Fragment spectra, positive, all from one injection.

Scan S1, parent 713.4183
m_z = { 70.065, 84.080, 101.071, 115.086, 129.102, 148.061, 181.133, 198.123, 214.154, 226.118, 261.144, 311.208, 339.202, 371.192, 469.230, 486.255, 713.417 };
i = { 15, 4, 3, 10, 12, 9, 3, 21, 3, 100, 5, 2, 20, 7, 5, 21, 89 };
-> Likely formula C32H56N8O10 ([M+H]+, ion C32H57N8O10+). Likely class: Carboxylic acids and derivatives. RT 192 s.
Peak assignments: 70.065 = C4H8N+; 84.080 = C5H10N+; 115.086 = C5H11N2O+; 129.102 = C6H13N2O+; 198.123 = C9H16N3O2+; 226.118 = C10H16N3O3+; 261.144 = C11H21N2O5+; 486.255 = C21H36N5O8+; 713.417 = C32H57N8O10+ (precursor)

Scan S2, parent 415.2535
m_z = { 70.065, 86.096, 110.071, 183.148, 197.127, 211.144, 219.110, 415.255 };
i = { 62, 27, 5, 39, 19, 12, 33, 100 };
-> Likely formula C19H34N4O6 ([M+H]+, ion C19H35N4O6+). RT 77 s.
Peak assignments: 70.065 = C4H8N+; 86.096 = C5H12N+; 110.071 = C5H8N3+; 183.148 = C10H19N2O+; 197.127 = C10H17N2O2+; 211.144 = C11H19N2O2+; 415.255 = C19H35N4O6+ (precursor)
Candidates for C19H34N4O6 [M+H]+, with the chance of each: CC(C)CC(NC(=O)C1CCCN1C(=O)C(N)C(C)C)C(=O)NC(CO)C(=O)O (in silico): 0.08; CCC(C)C(NC(=O)C1CCCN1C(=O)C(N)C(C)C)C(=O)NC(CO)C(=O)O (in silico): 0.06; not listed: 0.86

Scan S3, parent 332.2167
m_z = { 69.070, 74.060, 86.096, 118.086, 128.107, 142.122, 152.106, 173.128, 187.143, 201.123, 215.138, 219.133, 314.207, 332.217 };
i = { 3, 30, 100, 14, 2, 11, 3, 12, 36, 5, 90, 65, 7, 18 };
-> Likely formula C15H29N3O5 ([M+H]+, ion C15H30N3O5+). RT 171 s.
Peak assignments: 74.060 = C3H8NO+; 86.096 = C5H12N+; 118.086 = C5H12NO2+; 142.122 = C8H16NO+; 173.128 = C8H17N2O2+; 187.143 = C9H19N2O2+; 201.123 = C9H17N2O3+; 215.138 = C10H19N2O3+; 219.133 = C9H19N2O4+; 314.207 = C15H28N3O4+ (H2O lost); 332.217 = C15H30N3O5+ (precursor)
Candidates for C15H29N3O5 [M+H]+, with the chance of each: Ile-Thr-Val, CCC(C)C(N)C(=O)NC(C(=O)NC(C(=O)O)C(C)C)C(C)O: 0.28; Leu-Thr-Val, CC(C)CC(N)C(=O)NC(C(=O)NC(C(=O)O)C(C)C)C(C)O: 0.18; not listed: 0.54

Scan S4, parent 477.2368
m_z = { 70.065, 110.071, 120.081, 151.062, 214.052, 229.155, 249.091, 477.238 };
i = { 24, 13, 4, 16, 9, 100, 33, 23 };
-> Composition C20H37N4O7S+; not identified further. Likely class: Polypeptides. RT 89 s.
Peak assignments: 70.065 = C4H8N+; 110.071 = C5H8N3+; 120.081 = C8H10N+; 151.062 = C6H7N4O+; 229.155 = C11H21N2O3+; 477.238 = C20H37N4O7S+ (precursor)

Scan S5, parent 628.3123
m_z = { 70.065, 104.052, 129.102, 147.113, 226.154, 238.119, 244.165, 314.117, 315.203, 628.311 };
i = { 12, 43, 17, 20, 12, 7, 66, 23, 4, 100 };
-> Composition C27H46N7O8S+; not identified further. Likely class: Polypeptides. RT 79 s.
Peak assignments: 70.065 = C4H8N+; 104.052 = C4H10NS+; 129.102 = C6H13N2O+; 147.113 = C6H15N2O2+; 226.154 = C11H20N3O2+; 244.165 = C11H22N3O3+; 315.203 = C14H27N4O4+; 628.311 = C27H46N7O8S+ (precursor)

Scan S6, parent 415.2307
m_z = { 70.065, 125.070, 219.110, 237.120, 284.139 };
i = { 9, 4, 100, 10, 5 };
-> Composition C20H32N4NaO4+; not identified further. RT 106 s.
Peak assignments: 70.065 = C4H8N+; 219.110 = C10H16N2NaO2+; 237.120 = C10H18N2NaO3+

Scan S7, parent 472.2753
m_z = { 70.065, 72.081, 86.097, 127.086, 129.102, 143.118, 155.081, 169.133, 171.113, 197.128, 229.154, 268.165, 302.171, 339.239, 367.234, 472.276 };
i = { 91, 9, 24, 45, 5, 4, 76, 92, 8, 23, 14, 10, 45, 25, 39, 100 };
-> Likely formula C21H37N5O7 ([M+H]+, ion C21H38N5O7+). RT 182 s.
Peak assignments: 70.065 = C4H8N+; 72.081 = C4H10N+; 86.097 = C5H12N+; 127.086 = C6H11N2O+; 129.102 = C6H13N2O+; 155.081 = C7H11N2O2+; 169.133 = C9H17N2O+; 171.113 = C8H15N2O2+; 197.128 = C10H17N2O2+; 229.154 = C11H21N2O3+; 268.165 = C13H22N3O3+; 302.171 = C13H24N3O5+; 367.234 = C18H31N4O4+; 472.276 = C21H38N5O7+ (precursor)
Candidates for C21H37N5O7 [M+H]+, with the chance of each: CC(C)CC(N)C(=O)NCC(=O)N1CCCC1C(=O)NC(C(=O)NC(CO)C(=O)O)C(C)C (in silico): 0.08; CCC(C)C(N)C(=O)NCC(=O)N1CCCC1C(=O)NC(C(=O)NC(CO)C(=O)O)C(C)C (in silico): 0.05; not listed: 0.87

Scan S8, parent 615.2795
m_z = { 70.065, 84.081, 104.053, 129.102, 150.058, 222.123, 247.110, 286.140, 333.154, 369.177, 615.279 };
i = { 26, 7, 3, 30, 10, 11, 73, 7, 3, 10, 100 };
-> Likely formula C26H42N6O9S ([M+H]+, ion C26H43N6O9S+). Likely class: Polypeptides. RT 90 s.
Peak assignments: 70.065 = C4H8N+; 84.081 = C5H10N+; 129.102 = C6H13N2O+; 150.058 = C5H12NO2S+; 222.123 = C11H16N3O2+; 286.140 = C12H20N3O5+; 369.177 = C16H25N4O6+; 615.279 = C26H43N6O9S+ (precursor)
Candidates for C26H42N6O9S [M+H]+, with the chance of each: CSCCC(NC(=O)C1CCCN1C(=O)C(CCC(=O)O)NC(=O)C(CCCCN)NC(=O)C1CCC(=O)N1)C(=O)O (in silico): 0.21; not listed: 0.79

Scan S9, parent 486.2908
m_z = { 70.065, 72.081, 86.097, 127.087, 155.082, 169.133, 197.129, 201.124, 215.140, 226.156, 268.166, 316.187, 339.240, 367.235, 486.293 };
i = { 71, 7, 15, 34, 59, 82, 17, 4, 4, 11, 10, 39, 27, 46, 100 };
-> Likely formula C22H39N5O7 ([M+H]+, ion C22H40N5O7+). RT 200 s.
Peak assignments: 70.065 = C4H8N+; 72.081 = C4H10N+; 86.097 = C5H12N+; 127.087 = C6H11N2O+; 155.082 = C7H11N2O2+; 169.133 = C9H17N2O+; 197.129 = C10H17N2O2+; 201.124 = C9H17N2O3+; 268.166 = C13H22N3O3+; 316.187 = C14H26N3O5+; 486.293 = C22H40N5O7+ (precursor)

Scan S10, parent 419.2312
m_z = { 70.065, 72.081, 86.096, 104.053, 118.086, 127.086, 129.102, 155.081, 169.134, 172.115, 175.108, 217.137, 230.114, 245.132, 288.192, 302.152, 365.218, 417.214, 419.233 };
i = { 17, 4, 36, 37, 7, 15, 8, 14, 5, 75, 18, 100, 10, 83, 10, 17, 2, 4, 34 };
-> Likely formula C18H34N4O5S ([M+H]+, ion C18H35N4O5S+). RT 249 s.
Peak assignments: 70.065 = C4H8N+; 86.096 = C5H12N+; 104.053 = C4H10NS+; 118.086 = C5H12NO2+; 127.086 = C6H11N2O+; 129.102 = C6H13N2O+; 155.081 = C7H11N2O2+; 169.134 = C9H17N2O+; 172.115 = C9H18NS+; 175.108 = C7H15N2O3+; 217.137 = C10H21N2OS+; 245.132 = C11H21N2O2S+; 288.192 = C13H26N3O4+; 302.152 = C13H24N3O3S+; 419.233 = C18H35N4O5S+ (precursor)
Candidates for C18H34N4O5S [M+H]+, with the chance of each: CSCCC(N)C(=O)NC(CC(C)C)C(=O)NCC(=O)NC(C(=O)O)C(C)C (in silico): 0.07; CCC(C)C(NC(=O)C(N)CCSC)C(=O)NCC(=O)NC(C(=O)O)C(C)C (in silico): 0.05; not listed: 0.88

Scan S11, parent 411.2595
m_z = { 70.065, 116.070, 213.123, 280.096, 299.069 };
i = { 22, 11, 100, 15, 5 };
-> Likely formula C20H34N4O5 ([M+H]+, ion C20H35N4O5+). Likely class: Polypeptides. RT 117 s.
Peak assignments: 70.065 = C4H8N+; 116.070 = C5H10NO2+; 213.123 = C10H17N2O3+
Candidates for C20H34N4O5 [M+H]+, with the chance of each: CC(C)C(N)C(=O)NC(C(=O)N1CCCC1C(=O)N1CCCC1C(=O)O)C(C)C: 0.49; not listed: 0.51

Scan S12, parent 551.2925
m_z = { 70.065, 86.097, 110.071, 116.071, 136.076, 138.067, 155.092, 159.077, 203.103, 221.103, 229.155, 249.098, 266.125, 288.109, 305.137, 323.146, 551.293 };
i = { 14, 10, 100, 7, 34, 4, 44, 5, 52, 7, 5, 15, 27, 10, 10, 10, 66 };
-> Likely formula C24H38N8O7 ([M+H]+, ion C24H39N8O7+). RT 70 s.
Peak assignments: 70.065 = C4H8N+; 86.097 = C5H12N+; 110.071 = C5H8N3+; 116.071 = C5H10NO2+; 136.076 = C8H10NO+; 155.092 = C6H11N4O+; 159.077 = C6H11N2O3+; 203.103 = C8H15N2O4+; 221.103 = C10H13N4O2+; 249.098 = C11H13N4O3+; 266.125 = C11H16N5O3+; 288.109 = C13H14N5O3+; 305.137 = C17H21O5+; 323.146 = C13H19N6O4+; 551.293 = C24H39N8O7+ (precursor)
Candidates for C24H38N8O7 [M+H]+, with the chance of each: CC(C)CC(NC(=O)CNC(=O)C(CCC(N)=O)NC(=O)C(N)Cc1cnc[nH]1)C(=O)N1CCCC1C(=O)O (in silico): 0.08; CCC(C)C(NC(=O)CNC(=O)C(CCC(N)=O)NC(=O)C(N)Cc1cnc[nH]1)C(=O)N1CCCC1C(=O)O (in silico): 0.07; not listed: 0.85

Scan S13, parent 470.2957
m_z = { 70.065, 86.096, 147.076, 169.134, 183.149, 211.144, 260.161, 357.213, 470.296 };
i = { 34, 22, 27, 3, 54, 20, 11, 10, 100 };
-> Likely formula C22H39N5O6 ([M+H]+, ion C22H40N5O6+). RT 172 s.
Peak assignments: 70.065 = C4H8N+; 86.096 = C5H12N+; 147.076 = C5H11N2O3+; 169.134 = C9H17N2O+; 183.149 = C10H19N2O+; 211.144 = C11H19N2O2+; 260.161 = C11H22N3O4+; 357.213 = C16H29N4O5+; 470.296 = C22H40N5O6+ (precursor)

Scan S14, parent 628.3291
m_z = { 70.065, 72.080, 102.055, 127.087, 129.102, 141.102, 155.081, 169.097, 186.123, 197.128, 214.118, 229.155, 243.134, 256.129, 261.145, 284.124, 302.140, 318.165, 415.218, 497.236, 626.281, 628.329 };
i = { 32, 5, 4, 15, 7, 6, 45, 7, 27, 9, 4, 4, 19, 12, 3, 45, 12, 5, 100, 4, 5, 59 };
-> Likely formula C27H45N7O10 ([M+H]+, ion C27H46N7O10+). Likely class: Carboxylic acids and derivatives. RT 234 s.
Peak assignments: 70.065 = C4H8N+; 72.080 = C4H10N+; 127.087 = C6H11N2O+; 129.102 = C6H13N2O+; 141.102 = C7H13N2O+; 155.081 = C7H11N2O2+; 169.097 = C8H13N2O2+; 186.123 = C8H16N3O2+; 197.128 = C10H17N2O2+; 214.118 = C9H16N3O3+; 243.134 = C11H19N2O4+; 256.129 = C11H18N3O4+; 284.124 = C12H18N3O5+; 302.140 = C18H16N5+; 318.165 = C13H24N3O6+; 415.218 = C18H31N4O7+; 628.329 = C27H46N7O10+ (precursor)

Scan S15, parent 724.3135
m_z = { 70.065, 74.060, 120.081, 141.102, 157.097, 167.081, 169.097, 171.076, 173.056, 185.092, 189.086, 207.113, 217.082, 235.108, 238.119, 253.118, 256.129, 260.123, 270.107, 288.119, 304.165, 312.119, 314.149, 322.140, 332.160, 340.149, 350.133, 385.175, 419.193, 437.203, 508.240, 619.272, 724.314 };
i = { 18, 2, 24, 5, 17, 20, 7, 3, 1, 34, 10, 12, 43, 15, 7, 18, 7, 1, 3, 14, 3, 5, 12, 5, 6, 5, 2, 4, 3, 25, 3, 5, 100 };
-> Likely formula C31H45N7O13 ([M+H]+, ion C31H46N7O13+). RT 221 s.
Peak assignments: 70.065 = C4H8N+; 74.060 = C3H8NO+; 120.081 = C8H10N+; 141.102 = C7H13N2O+; 157.097 = C7H13N2O2+; 167.081 = C8H11N2O2+; 169.097 = C8H13N2O2+; 171.076 = C7H11N2O3+; 185.092 = C8H13N2O3+; 189.086 = C7H13N2O4+; 207.113 = C11H15N2O2+; 217.082 = C8H13N2O5+; 235.108 = C12H15N2O3+; 238.119 = C11H16N3O3+; 253.118 = C12H17N2O4+; 256.129 = C11H18N3O4+; 270.107 = C11H16N3O5+; 288.119 = C11H18N3O6+; 304.165 = C16H22N3O3+; 314.149 = C17H20N3O3+; 332.160 = C17H22N3O4+; 340.149 = C15H22N3O6+; 385.175 = C21H25N2O5+; 419.193 = C20H27N4O6+; 619.272 = C28H39N6O10+; 724.314 = C31H46N7O13+ (precursor)

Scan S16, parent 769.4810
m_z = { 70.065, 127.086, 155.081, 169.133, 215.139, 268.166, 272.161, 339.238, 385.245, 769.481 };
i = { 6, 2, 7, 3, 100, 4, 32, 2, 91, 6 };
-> Composition C36H65N8O10+; not identified further. Likely class: Polypeptides. RT 203 s.
Peak assignments: 70.065 = C4H8N+; 155.081 = C7H11N2O2+; 215.139 = C10H19N2O3+; 769.481 = C36H65N8O10+ (precursor)

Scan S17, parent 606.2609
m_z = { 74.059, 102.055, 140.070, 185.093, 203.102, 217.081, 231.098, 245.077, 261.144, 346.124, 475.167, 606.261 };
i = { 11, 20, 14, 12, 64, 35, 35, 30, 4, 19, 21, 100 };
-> Likely formula C24H39N5O13 ([M+H]+, ion C24H40N5O13+). RT 122 s.
Peak assignments: 74.059 = C3H8NO+; 102.055 = C4H8NO2+; 140.070 = C7H10NO2+; 185.093 = C8H13N2O3+; 203.102 = C8H15N2O4+; 217.081 = C8H13N2O5+; 231.098 = C9H15N2O5+; 245.077 = C9H13N2O6+; 261.144 = C11H21N2O5+; 346.124 = C13H20N3O8+; 475.167 = C18H27N4O11+; 606.261 = C24H40N5O13+ (precursor)

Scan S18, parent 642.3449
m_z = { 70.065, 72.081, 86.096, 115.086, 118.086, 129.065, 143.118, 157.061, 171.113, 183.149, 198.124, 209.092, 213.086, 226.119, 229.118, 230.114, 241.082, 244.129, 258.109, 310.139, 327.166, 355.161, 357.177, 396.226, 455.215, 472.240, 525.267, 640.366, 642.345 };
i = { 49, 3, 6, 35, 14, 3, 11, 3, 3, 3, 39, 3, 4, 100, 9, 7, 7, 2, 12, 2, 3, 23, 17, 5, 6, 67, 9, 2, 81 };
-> Likely formula C28H47N7O10 ([M+H]+, ion C28H48N7O10+). RT 249 s.
Peak assignments: 70.065 = C4H8N+; 86.096 = C5H12N+; 115.086 = C5H11N2O+; 118.086 = C5H12NO2+; 143.118 = C7H15N2O+; 198.124 = C9H16N3O2+; 213.086 = C9H13N2O4+; 226.119 = C10H16N3O3+; 355.161 = C15H23N4O6+; 357.177 = C15H25N4O6+; 472.240 = C20H34N5O8+; 642.345 = C28H48N7O10+ (precursor)

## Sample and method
Mass spectrometer: impact II
Preparation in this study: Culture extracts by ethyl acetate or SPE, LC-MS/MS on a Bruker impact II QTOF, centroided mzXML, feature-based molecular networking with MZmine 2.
Extract: solid-phase extraction
Run type: medium control
Time: 24 h
Medium: LB
Treatment: untreated control
Title: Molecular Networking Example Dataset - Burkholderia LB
